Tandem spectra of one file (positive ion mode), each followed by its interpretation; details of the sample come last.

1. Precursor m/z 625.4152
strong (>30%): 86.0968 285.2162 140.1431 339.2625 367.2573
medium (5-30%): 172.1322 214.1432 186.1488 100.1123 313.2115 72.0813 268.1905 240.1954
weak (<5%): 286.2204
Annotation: Likely formula C32H56N4O8 ([M+H]+, ion C32H57N4O8+). Likely class: Peptidomimetics. Elutes at 10.1 min.
Possible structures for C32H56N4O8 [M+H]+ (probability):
- 0.43 Sporidesmolide-III, CC(C)CC1NC(=O)C(C(C)C)NC(=O)C(C(C)C)OC(=O)C(CC(C)C)NC(=O)C(C(C)C)NC(=O)C(C(C)C)OC1=O
- 0.57 not listed
Peaks:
- 72.0813: C4H10N+
- 86.0968: C5H12N+
- 100.1123: C6H14N+
- 140.1431: C9H18N+
- 186.1488: C10H20NO2+
- 214.1432: C11H20NO3+
- 240.1954: C14H26NO2+
- 268.1905: C15H26NO3+
- 285.2162: C15H29N2O3+
- 313.2115: C16H29N2O4+
- 339.2625: C19H35N2O3+
- 367.2573: C20H35N2O4+

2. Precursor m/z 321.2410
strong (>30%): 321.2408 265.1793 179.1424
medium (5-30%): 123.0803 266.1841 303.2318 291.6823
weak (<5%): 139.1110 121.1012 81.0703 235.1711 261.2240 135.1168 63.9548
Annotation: Ion formula C20H33O3+; adduct and structure open. Elutes at 11.1 min.
Peaks:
- 81.0703: C6H9+
- 121.1012: C9H13+
- 123.0803: C8H11O+
- 135.1168: C10H15+
- 139.1110: C9H15O+
- 179.1424: C12H19O+
- 265.1793: C16H25O3+ (loss of C4H8)
- 303.2318: C20H31O2+ (loss of H2O)
- 321.2408: C20H33O3+ (precursor)

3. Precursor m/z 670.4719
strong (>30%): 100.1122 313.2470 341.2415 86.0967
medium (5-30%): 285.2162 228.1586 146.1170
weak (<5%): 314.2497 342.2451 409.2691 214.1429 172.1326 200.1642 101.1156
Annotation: Likely formula C34H60N4O8 ([M+NH4]+, ion C34H64N5O8+). Likely class: Peptidomimetics. Elutes at 10.5 min.
Possible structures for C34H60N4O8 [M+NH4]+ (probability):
- 0.26 Sporidesmolide II, CCC(C)C1N=C(O)C(C(C)C)OC(=O)C(CC(C)C)N(C)C(=O)C(C(C)C)N=C(O)C(C(C)C)OC(=O)C(CC(C)C)N=C1O
- 0.74 not listed
Peaks:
- 86.0967: C5H12N+
- 100.1122: C6H14N+
- 146.1170: C7H16NO2+
- 214.1429: C11H20NO3+
- 228.1586: C12H22NO3+
- 285.2162: C15H29N2O3+
- 409.2691: C22H37N2O5+

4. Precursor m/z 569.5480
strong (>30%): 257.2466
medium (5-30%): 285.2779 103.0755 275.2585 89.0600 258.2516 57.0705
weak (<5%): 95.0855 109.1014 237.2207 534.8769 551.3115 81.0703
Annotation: Ion formula C36H73O4+; adduct and structure open. Likely class: Fatty Acyls. Elutes at 13.7 min.
Possible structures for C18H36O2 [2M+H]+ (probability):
- 0.30 ethyl hexadecanoate, CCCCCCCCCCCCCCCC(=O)OCC
- 0.70 not listed
Peaks:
- 57.0705: C4H9+
- 103.0755: C5H11O2+
- 257.2466: C16H33O2+
- 275.2585: C16H35O3+
- 285.2779: C18H37O2+

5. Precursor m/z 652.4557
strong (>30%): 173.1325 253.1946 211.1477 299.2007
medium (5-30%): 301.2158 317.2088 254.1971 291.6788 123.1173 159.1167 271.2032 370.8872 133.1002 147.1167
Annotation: Likely formula C40H58O6 ([M+NH4]+, ion C40H62NO6+). Elutes at 11.6 min.
Peaks:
- 123.1173: C9H15+
- 133.1002: C10H13+
- 147.1167: C11H15+
- 159.1167: C12H15+
- 173.1325: C13H17+
- 211.1477: C16H19+
- 253.1946: C19H25+
- 299.2007: C20H27O2+
- 301.2158: C20H29O2+

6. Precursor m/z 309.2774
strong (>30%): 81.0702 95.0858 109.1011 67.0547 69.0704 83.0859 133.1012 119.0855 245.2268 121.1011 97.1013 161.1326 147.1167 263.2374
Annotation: Ion formula C20H37O2+; adduct and structure open. Likely class: Fatty Acyls. Elutes at 11.3 min.
Peaks:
- 67.0547: C5H7+
- 69.0704: C5H9+
- 81.0702: C6H9+
- 83.0859: C6H11+
- 95.0858: C7H11+
- 97.1013: C7H13+
- 109.1011: C8H13+
- 119.0855: C9H11+
- 121.1011: C9H13+
- 133.1012: C10H13+
- 147.1167: C11H15+
- 161.1326: C12H17+
- 245.2268: C18H29+ (loss of C2H8O2)
- 263.2374: C18H31O+ (loss of C2H6O)

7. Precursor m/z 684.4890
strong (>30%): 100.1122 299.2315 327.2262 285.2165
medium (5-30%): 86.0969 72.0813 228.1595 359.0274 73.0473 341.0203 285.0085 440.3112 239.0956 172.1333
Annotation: Ion formula C35H66N5O8+; adduct and structure open. Elutes at 10.4 min.
Peaks:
- 72.0813: C4H10N+
- 86.0969: C5H12N+
- 100.1122: C6H14N+
- 172.1333: C9H18NO2+
- 228.1595: C12H22NO3+
- 285.2165: C15H29N2O3+
- 440.3112: C23H42N3O5+

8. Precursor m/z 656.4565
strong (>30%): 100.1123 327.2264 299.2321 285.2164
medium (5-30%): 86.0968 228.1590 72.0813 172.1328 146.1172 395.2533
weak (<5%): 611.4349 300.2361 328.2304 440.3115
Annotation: Likely formula C33H58N4O8 ([M+NH4]+, ion C33H62N5O8+). Likely class: Peptidomimetics. Elutes at 10.3 min.
Possible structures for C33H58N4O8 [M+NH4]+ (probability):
- 0.16 CC(C)CC1NC(=O)C(C(C)C)NC(=O)CC(C)COC(=O)C(CC(C)C)N(C)C(=O)C(C(C)C)NC(=O)C(C(C)C)OC1=O
- 0.07 Sporidesmolide-I, CC(C)CC1N=C(O)C(C(C)C)N=C(O)C(C(C)C)OC(=O)C(CC(C)C)N(C)C(=O)C(C(C)C)N=C(O)C(C(C)C)OC1=O
- 0.77 not listed
Peaks:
- 72.0813: C4H10N+
- 86.0968: C5H12N+
- 100.1123: C6H14N+
- 146.1172: C7H16NO2+
- 172.1328: C9H18NO2+
- 228.1590: C12H22NO3+
- 285.2164: C15H29N2O3+
- 299.2321: C16H31N2O3+
- 395.2533: C21H35N2O5+
- 440.3115: C23H42N3O5+
- 611.4349: C32H59N4O7+ (loss of CH3NO)

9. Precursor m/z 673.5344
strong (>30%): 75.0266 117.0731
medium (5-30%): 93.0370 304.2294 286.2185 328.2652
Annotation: No annotation. Elutes at 11.1 min.

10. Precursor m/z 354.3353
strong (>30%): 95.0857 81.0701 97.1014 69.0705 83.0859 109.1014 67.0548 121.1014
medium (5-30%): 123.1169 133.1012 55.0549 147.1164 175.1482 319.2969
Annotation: Ion formula C22H44NO2+; adduct and structure open. Elutes at 11.5 min.
Peaks:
- 55.0549: C4H7+
- 67.0548: C5H7+
- 69.0705: C5H9+
- 81.0701: C6H9+
- 83.0859: C6H11+
- 95.0857: C7H11+
- 97.1014: C7H13+
- 109.1014: C8H13+
- 121.1014: C9H13+
- 123.1169: C9H15+
- 133.1012: C10H13+
- 147.1164: C11H15+
- 175.1482: C13H19+

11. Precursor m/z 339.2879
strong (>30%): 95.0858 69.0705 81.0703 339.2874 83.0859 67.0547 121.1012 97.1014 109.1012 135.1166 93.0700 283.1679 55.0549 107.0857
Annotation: Ion formula C21H39O3+; adduct and structure open. Likely class: Glycerolipids. Elutes at 11.2 min.
Peaks:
- 55.0549: C4H7+
- 67.0547: C5H7+
- 69.0705: C5H9+
- 81.0703: C6H9+
- 83.0859: C6H11+
- 93.0700: C7H9+
- 95.0858: C7H11+
- 97.1014: C7H13+
- 107.0857: C8H11+
- 109.1012: C8H13+
- 121.1012: C9H13+
- 135.1166: C10H15+
- 339.2874: C21H39O3+ (precursor)

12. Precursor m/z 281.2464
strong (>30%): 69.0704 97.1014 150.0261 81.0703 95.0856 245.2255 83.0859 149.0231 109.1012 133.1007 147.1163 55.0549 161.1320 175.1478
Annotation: Ion formula C18H33O2+; adduct and structure open. Likely class: Fatty Acyls. Elutes at 11.6 min.
Peaks:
- 55.0549: C4H7+
- 69.0704: C5H9+
- 81.0703: C6H9+
- 83.0859: C6H11+
- 95.0856: C7H11+
- 97.1014: C7H13+
- 109.1012: C8H13+
- 133.1007: C10H13+
- 147.1163: C11H15+
- 245.2255: C18H29+ (loss of 2 H2O)

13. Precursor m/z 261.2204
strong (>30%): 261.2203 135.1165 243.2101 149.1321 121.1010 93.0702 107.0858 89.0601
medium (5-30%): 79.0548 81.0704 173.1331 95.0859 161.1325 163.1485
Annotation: Ion formula C18H29O+; adduct and structure open. Elutes at 10.1 min.
Peaks:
- 79.0548: C6H7+
- 81.0704: C6H9+
- 93.0702: C7H9+
- 95.0859: C7H11+
- 107.0858: C8H11+
- 121.1010: C9H13+
- 135.1165: C10H15+
- 149.1321: C11H17+
- 161.1325: C12H17+
- 163.1485: C12H19+ (loss of C6H10O)
- 173.1331: C13H17+ (loss of C5H12O)
- 243.2101: C18H27+ (loss of H2O)
- 261.2203: C18H29O+ (precursor)

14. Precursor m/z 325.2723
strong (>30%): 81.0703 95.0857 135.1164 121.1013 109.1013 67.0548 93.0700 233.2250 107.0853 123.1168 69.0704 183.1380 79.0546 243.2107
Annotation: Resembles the [M+H-H2O]+ spectrum of 8-hydroxy-8-(3-octyloxiran-2-yl)octanoic acid (CCCCCCCCC1OC1C(O)CCCCCCC(=O)O, m/z 297.2424); the precursor differs by +C2H4. Ion formula C20H37O3+. Probably C2H4 more (chain two carbons longer, or two methyls); the site is not known. The formula is firmer than the structure. Elutes at 11.5 min.
Peaks:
- 67.0548: C5H7+
- 69.0704: C5H9+
- 79.0546: C6H7+
- 81.0703: C6H9+
- 93.0700: C7H9+
- 95.0857: C7H11+
- 107.0853: C8H11+
- 109.1013: C8H13+
- 121.1013: C9H13+
- 123.1168: C9H15+
- 135.1164: C10H15+
- 183.1380: C11H19O2+
- 243.2107: C18H27+ (loss of C2H10O3)

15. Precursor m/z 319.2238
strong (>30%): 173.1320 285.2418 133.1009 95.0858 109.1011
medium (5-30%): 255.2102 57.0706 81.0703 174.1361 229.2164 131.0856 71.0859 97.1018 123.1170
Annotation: Ion formula C18H32NaO3+; adduct and structure open. Another ion of the same compound would help confirm this. Elutes at 10.3 min.
Peaks:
- 57.0706: C4H9+
- 71.0859: C5H11+
- 81.0703: C6H9+
- 95.0858: C7H11+
- 97.1018: C7H13+
- 109.1011: C8H13+
- 123.1170: C9H15+
- 131.0856: C10H11+
- 133.1009: C10H13+
- 173.1320: C13H17+
- 229.2164: C14H29O2+ (loss of C4H3NaO)

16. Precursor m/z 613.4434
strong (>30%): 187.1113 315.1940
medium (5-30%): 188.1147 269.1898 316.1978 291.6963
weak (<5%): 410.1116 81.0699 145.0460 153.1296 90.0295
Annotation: Ion formula C38H61O6+; adduct and structure open. Elutes at 12.3 min.
Peaks:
- 187.1113: C13H15O+
- 269.1898: C19H25O+
- 315.1940: C20H27O3+

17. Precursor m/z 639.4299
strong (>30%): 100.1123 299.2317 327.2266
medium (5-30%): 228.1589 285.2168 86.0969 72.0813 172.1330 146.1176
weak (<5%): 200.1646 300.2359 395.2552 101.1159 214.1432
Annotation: Likely formula C33H58N4O8 ([M+H]+, ion C33H59N4O8+). Likely class: Peptidomimetics. Elutes at 10.6 min.
Possible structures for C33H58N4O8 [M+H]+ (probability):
- 0.30 Sporidesmolide-I, CC(C)CC1N=C(O)C(C(C)C)N=C(O)C(C(C)C)OC(=O)C(CC(C)C)N(C)C(=O)C(C(C)C)N=C(O)C(C(C)C)OC1=O
- 0.15 CC(C)CC1NC(=O)C(C(C)C)NC(=O)CC(C)COC(=O)C(CC(C)C)N(C)C(=O)C(C(C)C)NC(=O)C(C(C)C)OC1=O
- 0.55 not listed
Peaks:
- 72.0813: C4H10N+
- 86.0969: C5H12N+
- 100.1123: C6H14N+
- 146.1176: C7H16NO2+
- 172.1330: C9H18NO2+
- 200.1646: C11H22NO2+
- 228.1589: C12H22NO3+
- 285.2168: C15H29N2O3+
- 299.2317: C16H31N2O3+
- 327.2266: C17H31N2O4+

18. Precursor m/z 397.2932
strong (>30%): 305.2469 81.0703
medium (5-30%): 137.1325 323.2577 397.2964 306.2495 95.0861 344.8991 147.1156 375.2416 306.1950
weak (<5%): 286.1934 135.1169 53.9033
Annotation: Ion formula C23H41O5+; adduct and structure open. Elutes at 10.6 min.
Possible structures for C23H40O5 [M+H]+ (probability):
- 0.13 CC(=CC(=O)OCC(O)CO)CCC1C(C)(O)CCC2C(C)(C)CCCC21C
- 0.87 not listed
Peaks:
- 81.0703: C6H9+
- 95.0861: C7H11+
- 135.1169: C10H15+
- 137.1325: C10H17+
- 305.2469: C20H33O2+ (loss of C3H8O3)
- 323.2577: C20H35O3+ (loss of C3H6O2)
- 397.2964: C23H41O5+ (precursor)

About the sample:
Listed for the study as a whole: Bacteria, Fungi
MS platform: Q Exactive Plus
Setting: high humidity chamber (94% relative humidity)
Material: building material coupon swab
Dataset: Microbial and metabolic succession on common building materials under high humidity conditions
